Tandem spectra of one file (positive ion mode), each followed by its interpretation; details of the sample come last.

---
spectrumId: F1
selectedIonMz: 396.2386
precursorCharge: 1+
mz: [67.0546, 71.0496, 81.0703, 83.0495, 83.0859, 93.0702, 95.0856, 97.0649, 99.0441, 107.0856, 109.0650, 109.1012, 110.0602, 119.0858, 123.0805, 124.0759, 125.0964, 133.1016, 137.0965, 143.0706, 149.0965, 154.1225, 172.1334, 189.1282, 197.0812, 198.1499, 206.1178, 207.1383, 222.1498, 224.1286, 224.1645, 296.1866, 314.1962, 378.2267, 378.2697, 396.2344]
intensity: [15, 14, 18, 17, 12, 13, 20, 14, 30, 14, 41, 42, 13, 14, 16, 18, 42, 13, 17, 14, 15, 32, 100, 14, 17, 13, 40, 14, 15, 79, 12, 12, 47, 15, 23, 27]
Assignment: Precursor ion composition C21H34NO6+; no structure assigned. Retention time: 4.7 min.

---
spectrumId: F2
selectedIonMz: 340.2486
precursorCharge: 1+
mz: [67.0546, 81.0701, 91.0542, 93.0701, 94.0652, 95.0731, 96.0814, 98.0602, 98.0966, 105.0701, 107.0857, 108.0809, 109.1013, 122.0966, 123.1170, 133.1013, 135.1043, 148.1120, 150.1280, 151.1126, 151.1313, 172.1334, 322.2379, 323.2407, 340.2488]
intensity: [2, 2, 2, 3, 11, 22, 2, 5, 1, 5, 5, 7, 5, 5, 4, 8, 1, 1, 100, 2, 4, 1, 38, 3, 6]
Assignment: Likely formula C19H33NO4 ([M+H]+, ion C19H34NO4+). Retention time: 4.6 min.

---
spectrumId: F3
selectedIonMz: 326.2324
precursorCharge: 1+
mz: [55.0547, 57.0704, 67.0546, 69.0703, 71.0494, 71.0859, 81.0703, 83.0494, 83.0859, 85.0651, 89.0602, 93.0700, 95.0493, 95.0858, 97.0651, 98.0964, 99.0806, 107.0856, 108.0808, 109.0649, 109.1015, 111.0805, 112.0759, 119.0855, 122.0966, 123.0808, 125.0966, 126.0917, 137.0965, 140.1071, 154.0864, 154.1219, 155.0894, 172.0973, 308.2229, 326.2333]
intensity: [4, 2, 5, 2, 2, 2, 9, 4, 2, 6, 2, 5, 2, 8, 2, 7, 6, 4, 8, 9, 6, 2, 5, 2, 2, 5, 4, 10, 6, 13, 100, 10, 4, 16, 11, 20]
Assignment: The ion is C18H32NO4+. Retention time: 4.8 min.

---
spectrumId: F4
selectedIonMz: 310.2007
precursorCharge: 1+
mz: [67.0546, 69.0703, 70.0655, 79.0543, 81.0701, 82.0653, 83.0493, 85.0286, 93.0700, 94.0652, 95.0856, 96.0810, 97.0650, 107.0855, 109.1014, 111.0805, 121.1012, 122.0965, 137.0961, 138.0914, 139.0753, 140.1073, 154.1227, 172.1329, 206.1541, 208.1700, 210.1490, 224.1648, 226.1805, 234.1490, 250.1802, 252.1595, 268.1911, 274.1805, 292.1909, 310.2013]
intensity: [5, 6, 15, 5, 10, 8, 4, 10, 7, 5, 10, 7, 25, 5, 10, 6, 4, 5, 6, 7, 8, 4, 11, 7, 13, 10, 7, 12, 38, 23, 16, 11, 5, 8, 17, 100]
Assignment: Precursor ion composition C17H28NO4+; no structure assigned. Retention time: 4.6 min.

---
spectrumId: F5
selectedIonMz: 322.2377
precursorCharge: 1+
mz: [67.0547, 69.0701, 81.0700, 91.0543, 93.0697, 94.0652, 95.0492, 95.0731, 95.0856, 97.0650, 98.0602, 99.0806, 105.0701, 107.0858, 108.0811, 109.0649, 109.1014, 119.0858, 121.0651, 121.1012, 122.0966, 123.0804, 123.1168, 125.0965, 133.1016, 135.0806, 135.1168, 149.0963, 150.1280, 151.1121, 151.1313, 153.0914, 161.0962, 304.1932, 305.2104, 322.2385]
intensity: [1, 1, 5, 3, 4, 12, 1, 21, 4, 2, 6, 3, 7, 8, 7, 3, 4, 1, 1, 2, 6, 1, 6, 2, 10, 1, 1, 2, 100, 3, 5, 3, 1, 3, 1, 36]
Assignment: Best ion formula, uncertain: C19H32NO3+. Retention time: 4.6 min.

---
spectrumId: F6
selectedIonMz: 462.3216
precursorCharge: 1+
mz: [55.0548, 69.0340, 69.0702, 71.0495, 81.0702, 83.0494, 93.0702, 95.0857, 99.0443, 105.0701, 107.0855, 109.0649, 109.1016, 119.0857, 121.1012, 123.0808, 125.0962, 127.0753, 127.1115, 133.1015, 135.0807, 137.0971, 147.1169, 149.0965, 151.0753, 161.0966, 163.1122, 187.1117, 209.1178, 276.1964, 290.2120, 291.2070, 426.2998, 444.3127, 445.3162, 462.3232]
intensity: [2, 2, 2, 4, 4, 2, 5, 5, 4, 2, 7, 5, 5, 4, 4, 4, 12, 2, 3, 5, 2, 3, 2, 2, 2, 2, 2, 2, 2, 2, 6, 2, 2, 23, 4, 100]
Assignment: The ion is best explained as C27H44NO5+. Retention time: 4.7 min.

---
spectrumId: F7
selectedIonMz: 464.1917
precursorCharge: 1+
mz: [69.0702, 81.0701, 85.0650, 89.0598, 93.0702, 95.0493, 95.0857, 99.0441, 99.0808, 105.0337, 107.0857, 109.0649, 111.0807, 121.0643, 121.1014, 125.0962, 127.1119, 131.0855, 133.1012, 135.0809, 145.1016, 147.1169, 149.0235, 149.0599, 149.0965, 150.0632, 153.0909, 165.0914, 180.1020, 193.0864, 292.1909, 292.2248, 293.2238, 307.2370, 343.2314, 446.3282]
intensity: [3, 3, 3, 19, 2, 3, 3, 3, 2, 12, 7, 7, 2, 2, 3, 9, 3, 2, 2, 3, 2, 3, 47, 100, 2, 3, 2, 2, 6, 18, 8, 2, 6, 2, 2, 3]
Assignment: Likely formula C23H26O9 ([M+NH4]+, ion C23H30NO9+). Retention time: 4.9 min.
Possible structures for C23H26O9 [M+NH4]+ (probability): 23% O=C(OCCOCCOC(=O)c1ccccc1C(=O)OCCOCCO)c1ccccc1 (in silico); 77% something else

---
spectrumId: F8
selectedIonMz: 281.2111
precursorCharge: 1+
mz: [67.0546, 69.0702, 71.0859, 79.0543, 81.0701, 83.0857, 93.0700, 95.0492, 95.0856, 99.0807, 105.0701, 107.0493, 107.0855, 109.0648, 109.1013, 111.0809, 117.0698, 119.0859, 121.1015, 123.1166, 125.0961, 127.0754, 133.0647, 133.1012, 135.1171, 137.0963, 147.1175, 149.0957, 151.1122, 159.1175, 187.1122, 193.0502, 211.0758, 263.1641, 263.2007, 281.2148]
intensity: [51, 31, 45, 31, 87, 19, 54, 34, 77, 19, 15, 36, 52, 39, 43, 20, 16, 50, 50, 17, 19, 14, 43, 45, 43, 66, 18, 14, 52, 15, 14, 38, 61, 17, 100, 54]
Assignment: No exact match. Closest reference: FA 18:2;O3 ([M+H-2H2O]+ 293.2111), shifted by -12.0000 (-C). That gives C17H29O3+. The link is tentative. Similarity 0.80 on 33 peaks. Retention time: 4.9 min.

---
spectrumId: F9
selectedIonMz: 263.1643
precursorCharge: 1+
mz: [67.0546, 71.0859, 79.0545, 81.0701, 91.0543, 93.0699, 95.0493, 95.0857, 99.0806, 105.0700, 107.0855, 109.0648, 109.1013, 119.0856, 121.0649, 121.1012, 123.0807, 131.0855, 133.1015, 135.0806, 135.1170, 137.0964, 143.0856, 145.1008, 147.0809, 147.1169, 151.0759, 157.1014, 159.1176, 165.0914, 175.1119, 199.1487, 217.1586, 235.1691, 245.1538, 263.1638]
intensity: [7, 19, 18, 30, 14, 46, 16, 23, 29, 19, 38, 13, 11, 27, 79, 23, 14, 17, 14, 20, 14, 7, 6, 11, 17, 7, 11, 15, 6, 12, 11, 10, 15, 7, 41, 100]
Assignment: The ion is C16H23O3+. Retention time: 4.6 min.

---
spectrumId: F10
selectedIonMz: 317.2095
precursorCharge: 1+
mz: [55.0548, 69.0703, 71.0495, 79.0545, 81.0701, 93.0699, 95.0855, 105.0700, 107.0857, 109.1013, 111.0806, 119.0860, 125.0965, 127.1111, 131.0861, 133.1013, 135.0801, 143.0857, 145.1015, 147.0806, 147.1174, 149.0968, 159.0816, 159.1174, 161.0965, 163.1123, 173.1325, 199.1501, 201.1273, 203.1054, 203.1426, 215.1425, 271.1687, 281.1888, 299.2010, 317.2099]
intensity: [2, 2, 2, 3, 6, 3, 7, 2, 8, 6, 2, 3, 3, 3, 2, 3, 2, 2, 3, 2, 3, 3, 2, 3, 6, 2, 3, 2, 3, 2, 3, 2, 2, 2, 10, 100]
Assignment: Level 4: C20H28O3 | [M+H]+. Retention time: 4.8 min.

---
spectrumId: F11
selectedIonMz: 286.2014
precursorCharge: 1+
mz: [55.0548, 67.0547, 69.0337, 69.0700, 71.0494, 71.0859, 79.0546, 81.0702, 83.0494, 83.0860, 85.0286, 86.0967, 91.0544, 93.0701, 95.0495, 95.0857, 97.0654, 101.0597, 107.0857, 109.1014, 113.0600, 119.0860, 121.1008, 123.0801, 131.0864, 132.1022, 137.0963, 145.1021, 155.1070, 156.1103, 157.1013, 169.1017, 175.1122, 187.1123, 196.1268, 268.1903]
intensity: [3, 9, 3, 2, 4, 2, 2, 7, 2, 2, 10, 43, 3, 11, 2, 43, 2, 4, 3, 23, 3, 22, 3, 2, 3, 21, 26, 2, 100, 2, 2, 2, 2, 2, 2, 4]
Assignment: The ion is C15H28NO4+. Class: Carboxylic acids and derivatives. Retention time: 4.8 min.

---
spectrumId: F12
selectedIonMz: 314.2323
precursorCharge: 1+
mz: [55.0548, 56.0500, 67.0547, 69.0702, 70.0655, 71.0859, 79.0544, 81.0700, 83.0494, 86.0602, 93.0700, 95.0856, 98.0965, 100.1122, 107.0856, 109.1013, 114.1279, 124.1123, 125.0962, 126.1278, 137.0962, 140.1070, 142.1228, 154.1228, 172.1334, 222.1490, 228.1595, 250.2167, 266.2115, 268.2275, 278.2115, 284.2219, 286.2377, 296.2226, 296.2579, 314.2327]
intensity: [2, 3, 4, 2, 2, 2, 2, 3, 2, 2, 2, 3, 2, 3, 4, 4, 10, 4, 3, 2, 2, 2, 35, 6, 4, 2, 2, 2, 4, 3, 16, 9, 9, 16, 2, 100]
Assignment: The ion is C17H32NO4+. Retention time: 4.6 min.

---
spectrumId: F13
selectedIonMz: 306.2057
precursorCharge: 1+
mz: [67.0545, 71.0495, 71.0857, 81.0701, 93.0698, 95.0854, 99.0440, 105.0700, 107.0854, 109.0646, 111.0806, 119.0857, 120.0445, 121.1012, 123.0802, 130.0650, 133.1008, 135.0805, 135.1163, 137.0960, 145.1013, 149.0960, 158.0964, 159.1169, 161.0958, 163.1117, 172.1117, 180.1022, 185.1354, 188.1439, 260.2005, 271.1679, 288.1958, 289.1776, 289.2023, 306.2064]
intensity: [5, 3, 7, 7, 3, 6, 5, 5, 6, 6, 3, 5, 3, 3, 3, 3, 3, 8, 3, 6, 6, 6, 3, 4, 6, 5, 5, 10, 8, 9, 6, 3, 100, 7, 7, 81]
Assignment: The ion is C18H28NO3+. Retention time: 4.8 min.

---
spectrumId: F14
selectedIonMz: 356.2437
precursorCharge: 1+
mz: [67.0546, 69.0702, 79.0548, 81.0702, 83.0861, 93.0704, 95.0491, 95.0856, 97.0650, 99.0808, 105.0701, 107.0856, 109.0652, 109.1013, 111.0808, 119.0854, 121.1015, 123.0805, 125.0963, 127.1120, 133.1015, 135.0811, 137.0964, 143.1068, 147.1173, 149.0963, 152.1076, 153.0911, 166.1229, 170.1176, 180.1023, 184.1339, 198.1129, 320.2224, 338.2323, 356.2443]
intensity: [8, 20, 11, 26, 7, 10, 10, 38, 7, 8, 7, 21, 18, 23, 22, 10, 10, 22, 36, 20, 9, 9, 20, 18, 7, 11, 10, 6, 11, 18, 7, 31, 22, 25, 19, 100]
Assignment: Best ion formula, uncertain: C19H34NO5+. Retention time: 4.5 min.

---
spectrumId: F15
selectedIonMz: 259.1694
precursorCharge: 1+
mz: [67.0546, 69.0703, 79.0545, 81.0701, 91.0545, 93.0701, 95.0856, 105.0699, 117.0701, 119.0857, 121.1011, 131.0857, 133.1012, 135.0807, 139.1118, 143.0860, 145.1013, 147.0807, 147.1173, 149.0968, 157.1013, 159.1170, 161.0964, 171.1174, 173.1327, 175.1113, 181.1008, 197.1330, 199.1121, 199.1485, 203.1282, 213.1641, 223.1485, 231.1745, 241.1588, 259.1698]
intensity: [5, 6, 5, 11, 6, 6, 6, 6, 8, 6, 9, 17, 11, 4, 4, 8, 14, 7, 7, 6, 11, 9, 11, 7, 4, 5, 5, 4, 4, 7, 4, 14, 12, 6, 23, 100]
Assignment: The ion is C17H23O2+. Retention time: 4.8 min.

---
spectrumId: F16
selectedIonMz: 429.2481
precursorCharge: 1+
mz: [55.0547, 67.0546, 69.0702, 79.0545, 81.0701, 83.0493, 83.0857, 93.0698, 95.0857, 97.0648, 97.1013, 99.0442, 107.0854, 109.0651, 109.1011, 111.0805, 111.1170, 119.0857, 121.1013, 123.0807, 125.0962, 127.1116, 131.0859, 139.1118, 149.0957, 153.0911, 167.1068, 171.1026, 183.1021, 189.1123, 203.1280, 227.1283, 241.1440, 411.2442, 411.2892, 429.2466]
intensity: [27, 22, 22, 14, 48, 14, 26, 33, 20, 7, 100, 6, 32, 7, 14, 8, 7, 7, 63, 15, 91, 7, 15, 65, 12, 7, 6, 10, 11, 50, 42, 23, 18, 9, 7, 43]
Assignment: The ion is C22H37O8+. Retention time: 4.9 min.

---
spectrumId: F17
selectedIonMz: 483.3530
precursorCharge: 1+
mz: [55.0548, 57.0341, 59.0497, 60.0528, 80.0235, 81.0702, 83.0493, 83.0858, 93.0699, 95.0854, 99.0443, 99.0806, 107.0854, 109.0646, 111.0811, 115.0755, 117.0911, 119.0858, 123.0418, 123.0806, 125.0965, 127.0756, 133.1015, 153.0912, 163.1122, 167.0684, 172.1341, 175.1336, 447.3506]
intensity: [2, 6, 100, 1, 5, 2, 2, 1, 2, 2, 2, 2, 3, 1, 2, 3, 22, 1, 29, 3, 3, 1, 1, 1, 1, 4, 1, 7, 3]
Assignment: C24H50O9, [M+H]+: PPG (8) or an isomer (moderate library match). CC(O)COC(C)COC(C)COC(C)COC(C)COC(C)COC(C)COC(C)CO. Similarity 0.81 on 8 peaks. Retention time: 4.6 min.

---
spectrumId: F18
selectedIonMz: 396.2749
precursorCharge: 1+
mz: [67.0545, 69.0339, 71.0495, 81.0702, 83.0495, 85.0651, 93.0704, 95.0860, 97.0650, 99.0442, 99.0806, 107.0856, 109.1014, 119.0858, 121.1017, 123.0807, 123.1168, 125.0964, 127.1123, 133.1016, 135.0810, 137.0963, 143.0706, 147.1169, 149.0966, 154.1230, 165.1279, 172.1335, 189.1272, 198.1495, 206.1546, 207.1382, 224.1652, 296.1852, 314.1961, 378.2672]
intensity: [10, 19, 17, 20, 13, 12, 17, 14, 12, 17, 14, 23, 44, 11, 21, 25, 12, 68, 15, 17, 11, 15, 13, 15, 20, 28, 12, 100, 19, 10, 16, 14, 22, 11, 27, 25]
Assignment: Likely formula C22H37NO5 ([M+H]+, ion C22H38NO5+). Retention time: 4.7 min.

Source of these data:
Species: Homo sapiens
Acquired on: Q Exactive
Method: C18 RP-UHPLC Q Exactive positive
Swab type: S3
Material: feces
Extract: 100% water
Title: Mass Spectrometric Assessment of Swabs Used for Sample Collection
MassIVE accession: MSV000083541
